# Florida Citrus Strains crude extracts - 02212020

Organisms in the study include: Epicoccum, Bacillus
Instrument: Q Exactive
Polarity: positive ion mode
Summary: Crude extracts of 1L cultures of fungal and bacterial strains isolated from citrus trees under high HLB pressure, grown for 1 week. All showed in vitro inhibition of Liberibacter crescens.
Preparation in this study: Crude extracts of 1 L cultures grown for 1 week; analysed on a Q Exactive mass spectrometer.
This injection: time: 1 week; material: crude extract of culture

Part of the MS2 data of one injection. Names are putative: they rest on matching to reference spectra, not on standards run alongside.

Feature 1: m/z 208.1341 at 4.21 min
major (above 40% of base peak)	105.071 [C8H9+], 162.128 [C11H16N+ (CH2O2 lost)], 190.123 [C12H16NO+ (H2O lost)], 208.134 [precursor]
moderate (10-40%)	84.961, 86.061 [C4H8NO+], 103.055 [C8H7+], 121.065 [C8H9O+ (C4H9NO lost)], 145.102 [C11H13+ (CH5NO2 lost)]
minor (below 10%)	79.055, 120.082 [C8H10N+ (C4H8O2 lost)], 143.997, 148.076 [C9H10NO+ (C3H8O lost)], 148.113 [C10H14N+ (C2H4O2 lost)]
-> Composition C12H18NO2+; not identified further. Confidence 1.00.

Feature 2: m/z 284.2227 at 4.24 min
major (above 40% of base peak)	130.066, 147.117 [C11H15+], 249.185 [C16H25O2+ (H2O + NH3 lost)], 266.213 [C16H28NO2+ (H2O lost)], 284.223 [precursor]
moderate (10-40%)	95.086 [C7H11+], 133.102 [C10H13+], 159.117, 161.133, 175.149 [C13H19+], 178.093, 213.165 [C16H21+ (H9NO3 lost)], 231.175 [C16H23O+ (2 H2O + NH3 lost)], 249.149
-> Composition C16H30NO3+; not identified further. Confidence 0.98.

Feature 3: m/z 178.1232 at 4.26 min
major (above 40% of base peak)	105.071 [C8H9+ (C3H7NO lost)], 122.097 [C8H12N+ (C3H4O lost)]
moderate (10-40%)	178.123 [precursor]
minor (below 10%)	136.076, 136.113 [C9H14N+ (C2H2O lost)], 160.077
-> Likely formula C11H15NO ([M+H]+, ion C11H16NO+). Confidence 0.93.

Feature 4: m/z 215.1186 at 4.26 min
major (above 40% of base peak)	137.071 [C7H9N2O+ (C6H6 lost)], 215.118 [precursor]
moderate (10-40%)	109.077 [C6H9N2+], 197.108 [C13H13N2+ (H2O lost)]
minor (below 10%)	95.086, 105.034 [C7H5O+], 133.102 [C10H13+ (C3H2N2O lost)], 137.095, 139.087
-> Likely formula C13H14N2O ([M+H]+, ion C13H15N2O+). Confidence 0.91.
Structure candidates for C13H14N2O [M+H]+, most likely first: Butrepyrazinone, Cc1nc(Cc2ccccc2)c(=O)[nH]c1C (36%); 6-benzyl-3,5-dimethyl-1H-pyrazin-2-one, Cc1nc(C)c(=O)[nH]c1Cc1ccccc1 (4%); not listed (60%)

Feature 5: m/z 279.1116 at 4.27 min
major (above 40% of base peak)	279.112 [precursor]
moderate (10-40%)	120.081 [C8H10N+], 221.116, 234.150
minor (below 10%)	86.097 [C5H12N+], 111.045, 121.102 [C9H13+], 123.081 [C8H11O+], 147.092 [C9H11N2+], 165.090, 166.123, 177.103 [C10H13N2O+], 262.087, 262.145
-> Likely formula C15H16N2O2 ([M+Na]+, ion C15H16N2NaO2+). Another ion of the same compound would help confirm this. Confidence 0.92.

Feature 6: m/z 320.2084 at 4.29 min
major (above 40% of base peak)	97.066 [C6H9O+], 99.081 [C6H11O+], 113.060 [C6H9O2+], 127.076 [C7H11O2+]
moderate (10-40%)	95.086 [C7H11+], 99.045 [C5H7O2+], 101.061 [C5H9O2+], 123.081 [C8H11O+], 278.187, 279.111
minor (below 10%)	109.066 [C7H9O+], 109.102 [C8H13+], 111.081 [C7H11O+], 167.108 [C10H15O2+]
-> Likely formula C15H26O6 ([M+NH4]+, ion C15H30NO6+). Confidence 0.95.
Structure candidates for C15H26O6 [M+NH4]+, most likely first: CC1(C)OCC(C2OC(C)(C)OC2C2COC(C)(C)O2)O1 (21%); not listed (79%)

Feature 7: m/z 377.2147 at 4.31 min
major (above 40% of base peak)	177.089 [C7H9N6+], 207.100
moderate (10-40%)	163.073 [C6H7N6+], 239.126 [C8H19N2O6+], 269.136, 283.152 [C11H19N6O3+ (C3H10O3 lost)]
minor (below 10%)	253.141 [C9H21N2O6+]
-> [M+H]+ of C14H28N6O6; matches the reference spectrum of COCN(CO)c1nc(N(COC)COC)nc(N(COC)COC)n1.

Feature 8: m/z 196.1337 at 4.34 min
major (above 40% of base peak)	84.082 [C5H10N+], 196.134 [precursor]
moderate (10-40%)	136.076 [C8H10NO+ (C3H8O lost)], 154.087 [C8H12NO2+ (C3H6 lost)], 168.139 [C10H18NO+ (CO lost)]
minor (below 10%)	95.086 [C7H11+], 113.964, 136.121, 138.100, 140.108 [C8H14NO+ (C3H4O lost)], 150.128 [C10H16N+ (CH2O2 lost)], 178.087, 178.124 [C11H16NO+ (H2O lost)], 178.143
-> Composition C11H18NO2+; not identified further. Confidence 0.99.
